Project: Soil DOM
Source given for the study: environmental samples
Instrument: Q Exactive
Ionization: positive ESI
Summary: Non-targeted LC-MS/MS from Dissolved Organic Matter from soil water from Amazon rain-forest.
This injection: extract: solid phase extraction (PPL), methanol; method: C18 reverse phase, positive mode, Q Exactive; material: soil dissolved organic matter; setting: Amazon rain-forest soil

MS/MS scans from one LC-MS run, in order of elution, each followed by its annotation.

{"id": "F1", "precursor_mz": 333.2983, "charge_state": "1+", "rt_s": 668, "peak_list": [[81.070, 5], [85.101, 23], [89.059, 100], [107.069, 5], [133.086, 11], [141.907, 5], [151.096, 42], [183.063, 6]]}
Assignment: The ion is C19H41O4+. Likely class: Organooxygen compounds.
Fragment ions: 81.070 = C6H9+ | 85.101 = C6H13+ | 107.069 = C4H11O3+ | 151.096 = C6H15O4+ (C13H26 lost)

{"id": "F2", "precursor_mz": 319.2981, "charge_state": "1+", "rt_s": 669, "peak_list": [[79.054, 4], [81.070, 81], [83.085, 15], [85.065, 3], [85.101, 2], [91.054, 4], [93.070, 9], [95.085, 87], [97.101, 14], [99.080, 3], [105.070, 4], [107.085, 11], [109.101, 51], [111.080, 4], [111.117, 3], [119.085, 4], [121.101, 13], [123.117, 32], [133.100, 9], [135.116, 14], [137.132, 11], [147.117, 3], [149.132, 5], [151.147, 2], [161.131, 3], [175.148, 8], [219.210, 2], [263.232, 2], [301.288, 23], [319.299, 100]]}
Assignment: The ion is C22H39O+. Likely class: Fatty Acyls.
Fragment ions: 79.054 = C6H7+ | 81.070 = C6H9+ | 83.085 = C6H11+ | 91.054 = C7H7+ | 93.070 = C7H9+ | 95.085 = C7H11+ | 97.101 = C7H13+ | 105.070 = C8H9+ | 107.085 = C8H11+ | 109.101 = C8H13+ | 111.080 = C7H11O+ | 119.085 = C9H11+ | 121.101 = C9H13+ (C13H26O lost) | 123.117 = C9H15+ (C13H24O lost) | 133.100 = C10H13+ (C12H26O lost) | 135.116 = C10H15+ (C12H24O lost) | 137.132 = C10H17+ (C12H22O lost) | 149.132 = C11H17+ (C11H22O lost) | 175.148 = C13H19+ (C9H20O lost) | 301.288 = C22H37+ (H2O lost) | 319.299 = C22H39O+ precursor

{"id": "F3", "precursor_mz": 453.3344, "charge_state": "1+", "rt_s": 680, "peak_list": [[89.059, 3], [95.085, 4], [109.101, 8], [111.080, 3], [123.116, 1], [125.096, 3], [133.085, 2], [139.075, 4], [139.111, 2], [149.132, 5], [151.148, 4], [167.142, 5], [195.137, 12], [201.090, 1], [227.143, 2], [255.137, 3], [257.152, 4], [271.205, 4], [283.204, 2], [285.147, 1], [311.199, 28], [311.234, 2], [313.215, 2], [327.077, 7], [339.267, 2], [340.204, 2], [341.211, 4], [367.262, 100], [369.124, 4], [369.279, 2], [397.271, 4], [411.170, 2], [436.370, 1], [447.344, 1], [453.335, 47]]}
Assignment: The ion is C30H45O3+.
Fragment ions: 109.101 = C8H13+ | 149.132 = C11H17+ | 151.148 = C11H19+ | 167.142 = C11H19O+ | 195.137 = C12H19O2+ | 311.199 = C21H27O2+ (C9H18O lost) | 341.211 = C22H29O3+ (C8H16 lost) | 367.262 = C25H35O2+ (C5H10O lost) | 453.335 = C30H45O3+ precursor

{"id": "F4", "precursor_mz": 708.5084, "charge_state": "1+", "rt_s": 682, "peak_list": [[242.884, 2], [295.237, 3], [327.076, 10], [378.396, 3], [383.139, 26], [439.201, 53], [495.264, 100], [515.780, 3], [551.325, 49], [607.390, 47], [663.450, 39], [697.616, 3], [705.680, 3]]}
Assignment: Unassigned.

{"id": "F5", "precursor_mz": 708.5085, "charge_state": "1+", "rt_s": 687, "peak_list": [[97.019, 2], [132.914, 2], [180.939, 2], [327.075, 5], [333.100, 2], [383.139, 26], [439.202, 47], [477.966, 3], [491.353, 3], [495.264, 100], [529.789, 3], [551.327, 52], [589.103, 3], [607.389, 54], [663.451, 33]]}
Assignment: Not annotated.

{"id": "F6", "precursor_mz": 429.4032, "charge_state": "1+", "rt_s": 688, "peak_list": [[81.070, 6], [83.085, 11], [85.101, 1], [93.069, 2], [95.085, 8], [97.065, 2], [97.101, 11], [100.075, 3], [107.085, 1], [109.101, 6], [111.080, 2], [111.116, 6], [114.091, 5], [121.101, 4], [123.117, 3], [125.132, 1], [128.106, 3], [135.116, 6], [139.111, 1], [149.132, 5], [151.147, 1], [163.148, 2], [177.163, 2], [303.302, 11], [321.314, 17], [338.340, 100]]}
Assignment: The ion is C25H53N2O3+.
Fragment ions: 81.070 = C6H9+ | 83.085 = C6H11+ | 95.085 = C7H11+ | 97.101 = C7H13+ | 109.101 = C8H13+ | 111.116 = C8H15+ | 114.091 = C6H12NO+ | 121.101 = C9H13+ | 135.116 = C10H15+ | 149.132 = C11H17+ | 303.302 = C22H39+ (C3H14N2O3 lost) | 321.314 = C22H41O+ (C3H12N2O2 lost) | 338.340 = C22H44NO+ (C3H9NO2 lost)

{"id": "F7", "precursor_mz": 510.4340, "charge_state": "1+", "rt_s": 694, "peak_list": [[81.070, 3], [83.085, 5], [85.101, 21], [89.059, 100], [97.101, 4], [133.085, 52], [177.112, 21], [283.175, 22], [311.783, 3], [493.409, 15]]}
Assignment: C27H60NO7+; most likely C27H56O7 as [M+NH4]+. No structure assigned. Likely class: Organooxygen compounds.
Fragment ions: 83.085 = C6H11+ | 85.101 = C6H13+ | 283.175 = C12H27O7+ | 493.409 = C27H57O7+ (NH3 lost)
Structure candidates for C27H56O7 [M+NH4]+, most likely first: CCCCCCCCCCCCCCCOCCOCCOCCOCCOCCOCCO 0.50 | none of these 0.50

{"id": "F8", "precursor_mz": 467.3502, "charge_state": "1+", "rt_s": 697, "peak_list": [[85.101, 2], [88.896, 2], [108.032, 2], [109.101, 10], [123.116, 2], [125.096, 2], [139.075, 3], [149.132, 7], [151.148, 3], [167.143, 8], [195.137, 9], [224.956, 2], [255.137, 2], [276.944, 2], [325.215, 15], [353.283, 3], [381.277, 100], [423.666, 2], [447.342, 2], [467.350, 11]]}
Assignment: Ion formula probably C31H47O3+. Likely class: Prenol lipids.
Fragment ions: 109.101 = C8H13+ | 149.132 = C11H17+ | 167.143 = C11H19O+ | 195.137 = C12H19O2+ | 325.215 = C22H29O2+ (C9H18O lost) | 381.277 = C26H37O2+ (C5H10O lost) | 467.350 = C31H47O3+ precursor

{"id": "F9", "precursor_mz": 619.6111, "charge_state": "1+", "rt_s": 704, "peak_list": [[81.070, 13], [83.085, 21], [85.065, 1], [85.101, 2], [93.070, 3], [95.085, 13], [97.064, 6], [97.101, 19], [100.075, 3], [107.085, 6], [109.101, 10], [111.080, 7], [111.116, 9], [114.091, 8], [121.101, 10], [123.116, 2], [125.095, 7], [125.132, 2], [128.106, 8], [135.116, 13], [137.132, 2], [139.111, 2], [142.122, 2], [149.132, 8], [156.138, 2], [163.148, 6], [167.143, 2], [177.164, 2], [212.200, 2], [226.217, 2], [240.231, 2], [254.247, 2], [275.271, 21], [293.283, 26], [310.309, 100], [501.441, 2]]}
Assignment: The ion is C40H79N2O2+.
Fragment ions: 81.070 = C6H9+ | 83.085 = C6H11+ | 95.085 = C7H11+ | 97.064 = C6H9O+ | 97.101 = C7H13+ | 107.085 = C8H11+ | 109.101 = C8H13+ | 111.080 = C7H11O+ | 111.116 = C8H15+ | 114.091 = C6H12NO+ | 121.101 = C9H13+ | 125.095 = C8H13O+ | 128.106 = C7H14NO+ | 135.116 = C10H15+ | 149.132 = C11H17+ | 163.148 = C12H19+ | 275.271 = C20H35+ | 293.283 = C20H37O+ | 310.309 = C20H40NO+

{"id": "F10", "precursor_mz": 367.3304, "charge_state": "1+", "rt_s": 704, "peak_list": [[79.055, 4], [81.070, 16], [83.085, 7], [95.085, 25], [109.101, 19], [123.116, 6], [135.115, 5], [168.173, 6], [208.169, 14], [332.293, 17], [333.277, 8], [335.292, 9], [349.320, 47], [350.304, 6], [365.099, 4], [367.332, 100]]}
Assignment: The ion is C22H43N2O2+.
Fragment ions: 79.055 = C6H7+ | 81.070 = C6H9+ | 83.085 = C6H11+ | 95.085 = C7H11+ | 109.101 = C8H13+ | 123.116 = C9H15+ | 135.115 = C10H15+ | 168.173 = C11H22N+ (C11H21NO2 lost) | 208.169 = C13H22NO+ (C9H21NO lost) | 332.293 = C22H38NO+ (H2O + NH3 lost) | 349.320 = C22H41N2O+ (H2O lost) | 350.304 = C22H40NO2+ (NH3 lost) | 367.332 = C22H43N2O2+ precursor

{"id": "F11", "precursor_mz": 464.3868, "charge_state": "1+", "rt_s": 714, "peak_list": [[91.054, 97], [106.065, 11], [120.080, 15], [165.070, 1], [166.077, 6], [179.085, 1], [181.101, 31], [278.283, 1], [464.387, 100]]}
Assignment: The ion is C32H50NO+.
Fragment ions: 91.054 = C7H7+ | 106.065 = C7H8N+ | 120.080 = C8H10N+ | 181.101 = C14H13+ | 464.387 = C32H50NO+ precursor
